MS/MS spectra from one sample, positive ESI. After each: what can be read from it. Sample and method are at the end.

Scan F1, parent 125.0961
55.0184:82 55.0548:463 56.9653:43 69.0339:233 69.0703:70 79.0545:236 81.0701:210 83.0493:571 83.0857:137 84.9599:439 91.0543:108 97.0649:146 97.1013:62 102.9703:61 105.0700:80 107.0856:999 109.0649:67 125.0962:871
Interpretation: Best ion formula, uncertain: C8H13O+. (p = 0.89). Retention 1.0 min.
Assigned peaks: 55.0184 = C3H3O+ (C5H10 lost); 55.0548 = C4H7+ (C4H6O lost); 69.0339 = C4H5O+ (C4H8 lost); 69.0703 = C5H9+ (C3H4O lost); 79.0545 = C6H7+ (C2H6O lost); 81.0701 = C6H9+ (C2H4O lost); 83.0493 = C5H7O+ (C3H6 lost); 83.0857 = C6H11+ (C2H2O lost); 91.0543 = C7H7+ (CH6O lost); 97.0649 = C6H9O+ (C2H4 lost); 97.1013 = C7H13+ (CO lost); 107.0856 = C8H11+ (H2O lost); 109.0649 = C7H9O+ (CH4 lost)

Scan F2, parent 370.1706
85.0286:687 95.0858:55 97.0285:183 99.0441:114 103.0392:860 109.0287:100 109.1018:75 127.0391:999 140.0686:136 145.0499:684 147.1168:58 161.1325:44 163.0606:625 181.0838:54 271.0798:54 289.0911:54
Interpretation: C14H28NO10+; most likely C14H24O10 as [M+NH4]+. No structure assigned. Likely class: Saccharolipids. (p = 0.99). Retention 1.1 min.
Chance of each structure for C14H24O10 [M+NH4]+: CCOC1OC(COC(=O)CC(C)(O)CC(=O)O)C(O)C(O)C1O, p=0.23; CCOC1OC(CO)C(OC(=O)CC(C)(O)CC(=O)O)C(O)C1O, p=0.07; other, p=0.70
Assigned peaks: 85.0286 = C4H5O2+; 95.0858 = C7H11+; 97.0285 = C5H5O2+; 99.0441 = C5H7O2+; 103.0392 = C4H7O3+; 109.0287 = C6H5O2+; 109.1018 = C8H13+; 127.0391 = C6H7O3+; 145.0499 = C6H9O4+; 147.1168 = C11H15+; 161.1325 = C12H17+; 163.0606 = C6H11O5+; 289.0911 = C12H17O8+ (C2H11NO2 lost)

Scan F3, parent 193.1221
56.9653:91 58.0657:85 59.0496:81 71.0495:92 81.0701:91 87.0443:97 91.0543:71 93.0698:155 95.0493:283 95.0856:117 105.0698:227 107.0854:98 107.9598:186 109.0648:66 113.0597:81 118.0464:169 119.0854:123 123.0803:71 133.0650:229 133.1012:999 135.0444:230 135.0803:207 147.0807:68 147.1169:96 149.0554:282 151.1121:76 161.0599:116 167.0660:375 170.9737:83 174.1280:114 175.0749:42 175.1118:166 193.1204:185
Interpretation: The ion is C12H17O2+. (p = 1.00). Retention 1.0 min.
Chance of each structure: Jasmonic acid, CCC=CCC1C(=O)CCC1CC(=O)O as [M+H-H2O]+, p=0.07; CC(=O)OC1=C(C)CC2CCC3CC123 as [M+H]+, p=0.04; other, p=0.89
Assigned peaks: 59.0496 = C3H7O+; 71.0495 = C4H7O+; 81.0701 = C6H9+; 87.0443 = C4H7O2+; 91.0543 = C7H7+; 93.0698 = C7H9+; 95.0493 = C6H7O+ (C6H10O lost); 95.0856 = C7H11+ (C5H6O2 lost); 105.0698 = C8H9+ (C4H8O2 lost); 107.0854 = C8H11+ (C4H6O2 lost); 109.0648 = C7H9O+ (C5H8O lost); 113.0597 = C6H9O2+ (C6H8 lost); 119.0854 = C9H11+ (C3H6O2 lost); 133.0650 = C9H9O+ (C3H8O lost); 135.0444 = C8H7O2+ (C4H10 lost); 147.0807 = C10H11O+ (C2H6O lost); 147.1169 = C11H15+ (CH2O2 lost); 151.1121 = C10H15O+ (C2H2O lost); 175.1118 = C12H15O+ (H2O lost); 193.1204 = precursor

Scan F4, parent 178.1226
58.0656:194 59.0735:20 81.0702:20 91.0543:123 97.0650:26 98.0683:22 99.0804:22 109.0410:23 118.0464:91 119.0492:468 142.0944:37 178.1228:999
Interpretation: The ion is C11H16NO+. (p = 1.00). Retention 1.0 min.
Chance of each structure for C11H16NO [M]+: (3-formylphenyl)methyl-trimethylazanium, C[N+](C)(C)Cc1cccc(C=O)c1, p=0.29; (2-formylphenyl)methyl-trimethylazanium, C[N+](C)(C)Cc1ccccc1C=O, p=0.27; trimethyl(phenacyl)azanium, C[N+](C)(C)CC(=O)c1ccccc1, p=0.16; (4-formylphenyl)methyl-trimethylazanium, C[N+](C)(C)Cc1ccc(C=O)cc1, p=0.04; other, p=0.24
Assigned peaks: 58.0656 = C3H8N+; 81.0702 = C6H9+ (C5H7NO lost); 91.0543 = C7H7+ (C4H9NO lost); 97.0650 = C6H9O+ (C5H7N lost); 99.0804 = C6H11O+ (C5H5N lost); 119.0492 = C8H7O+ (C3H9N lost); 178.1228 = precursor

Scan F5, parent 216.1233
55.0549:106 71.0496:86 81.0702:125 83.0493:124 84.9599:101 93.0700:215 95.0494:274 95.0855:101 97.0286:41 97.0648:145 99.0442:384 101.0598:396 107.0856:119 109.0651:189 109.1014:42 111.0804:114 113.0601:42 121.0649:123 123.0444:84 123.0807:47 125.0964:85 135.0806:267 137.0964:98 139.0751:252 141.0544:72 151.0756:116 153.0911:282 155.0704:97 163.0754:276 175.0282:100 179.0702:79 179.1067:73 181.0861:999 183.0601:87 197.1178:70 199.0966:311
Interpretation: The ion is C10H18NO4+. (p = 1.00). Retention 1.2 min.
Assigned peaks: 55.0549 = C4H7+; 71.0496 = C4H7O+; 81.0702 = C6H9+; 83.0493 = C5H7O+; 93.0700 = C7H9+; 95.0494 = C6H7O+; 95.0855 = C7H11+; 97.0286 = C5H5O2+; 97.0648 = C6H9O+; 99.0442 = C5H7O2+; 101.0598 = C5H9O2+; 107.0856 = C8H11+; 109.0651 = C7H9O+; 109.1014 = C8H13+; 111.0804 = C7H11O+; 113.0601 = C6H9O2+; 121.0649 = C8H9O+ (C2H9NO3 lost); 123.0444 = C7H7O2+ (C3H11NO2 lost); 137.0964 = C9H13O+ (CH5NO3 lost); 139.0751 = C8H11O2+ (C2H7NO2 lost); 141.0544 = C7H9O3+ (C3H9NO lost); 151.0756 = C9H11O2+ (CH7NO2 lost); 153.0911 = C9H13O2+ (CH5NO2 lost); 155.0704 = C8H11O3+ (C2H7NO lost); 163.0754 = C10H11O2+ (2 H2O + NH3 lost); 181.0861 = C10H13O3+ (H2O + NH3 lost); 199.0966 = C10H15O4+ (NH3 lost)

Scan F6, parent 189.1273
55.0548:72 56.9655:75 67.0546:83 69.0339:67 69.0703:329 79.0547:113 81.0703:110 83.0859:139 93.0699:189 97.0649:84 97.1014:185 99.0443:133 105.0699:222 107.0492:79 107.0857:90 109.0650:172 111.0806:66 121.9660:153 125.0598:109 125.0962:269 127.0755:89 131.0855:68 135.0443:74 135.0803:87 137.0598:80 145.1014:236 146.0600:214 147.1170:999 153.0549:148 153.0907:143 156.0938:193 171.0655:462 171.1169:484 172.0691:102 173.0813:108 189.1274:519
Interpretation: The ion is C13H17O+. (p = 0.99). Retention 1.1 min.
Assigned peaks: 55.0548 = C4H7+; 67.0546 = C5H7+; 69.0339 = C4H5O+; 69.0703 = C5H9+; 79.0547 = C6H7+; 81.0703 = C6H9+; 83.0859 = C6H11+; 93.0699 = C7H9+ (C6H8O lost); 97.0649 = C6H9O+ (C7H8 lost); 97.1014 = C7H13+ (C6H4O lost); 105.0699 = C8H9+ (C5H8O lost); 107.0492 = C7H7O+ (C6H10 lost); 107.0857 = C8H11+ (C5H6O lost); 109.0650 = C7H9O+ (C6H8 lost); 111.0806 = C7H11O+ (C6H6 lost); 131.0855 = C10H11+ (C3H6O lost); 145.1014 = C11H13+ (C2H4O lost); 147.1170 = C11H15+ (C2H2O lost); 156.0938 = C12H12+•; 171.1169 = C13H15+ (H2O lost); 189.1274 = precursor

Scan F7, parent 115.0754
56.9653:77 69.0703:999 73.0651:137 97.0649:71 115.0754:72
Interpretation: C6H11O2+; most likely C6H10O2 as [M+H]+. No structure assigned. (p = 0.96). Retention 1.2 min.
Chance of each structure for C6H10O2 [M+H]+: Caprolactone, O=C1CCCCCO1, p=0.27; 5-Hexanolide, CC1CCCC(=O)O1, p=0.05; Gamma-Caprolactone, CCC1CCC(=O)O1, p=0.04; other, p=0.64
Assigned peaks: 69.0703 = C5H9+ (CH2O2 lost); 73.0651 = C4H9O+ (C2H2O lost); 97.0649 = C6H9O+ (H2O lost); 115.0754 = precursor

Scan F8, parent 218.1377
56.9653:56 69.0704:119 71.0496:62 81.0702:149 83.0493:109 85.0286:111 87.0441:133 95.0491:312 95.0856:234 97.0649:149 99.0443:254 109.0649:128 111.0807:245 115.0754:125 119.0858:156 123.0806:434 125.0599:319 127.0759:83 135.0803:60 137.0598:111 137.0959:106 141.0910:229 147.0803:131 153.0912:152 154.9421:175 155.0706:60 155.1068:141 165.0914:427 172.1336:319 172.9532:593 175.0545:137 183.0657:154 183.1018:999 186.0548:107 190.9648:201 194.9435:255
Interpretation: The ion is C10H20NO4+. (p = 1.00). Retention 1.1 min.
Assigned peaks: 69.0704 = C5H9+; 71.0496 = C4H7O+; 81.0702 = C6H9+; 83.0493 = C5H7O+; 85.0286 = C4H5O2+; 87.0441 = C4H7O2+; 95.0491 = C6H7O+; 95.0856 = C7H11+; 97.0649 = C6H9O+; 99.0443 = C5H7O2+; 109.0649 = C7H9O+; 111.0807 = C7H11O+; 115.0754 = C6H11O2+; 119.0858 = C9H11+ (CH9NO4 lost); 125.0599 = C7H9O2+ (C3H11NO2 lost); 127.0759 = C7H11O2+ (C3H9NO2 lost); 137.0598 = C8H9O2+ (C2H11NO2 lost); 137.0959 = C9H13O+ (CH7NO3 lost); 141.0910 = C8H13O2+ (C2H7NO2 lost); 147.0803 = C10H11O+ (H9NO3 lost); 153.0912 = C9H13O2+ (CH7NO2 lost); 155.0706 = C8H11O3+ (C2H9NO lost); 155.1068 = C9H15O2+ (CH5NO2 lost); 165.0914 = C10H13O2+ (2 H2O + NH3 lost); 172.1336 = C9H18NO2+ (CH2O2 lost); 183.1018 = C10H15O3+ (H2O + NH3 lost)

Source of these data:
Sample origin: Homo sapiens
Instrument: Q Exactive
Study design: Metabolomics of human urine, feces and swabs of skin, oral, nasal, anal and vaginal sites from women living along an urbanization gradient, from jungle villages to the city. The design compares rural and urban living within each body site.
Method: C18 positive ESI, Q Exactive
Material: oral cavity
Extract: ethanol-water (9:1)
Clinical group: healthy
Data set: Amerindians UrbanizationGradient
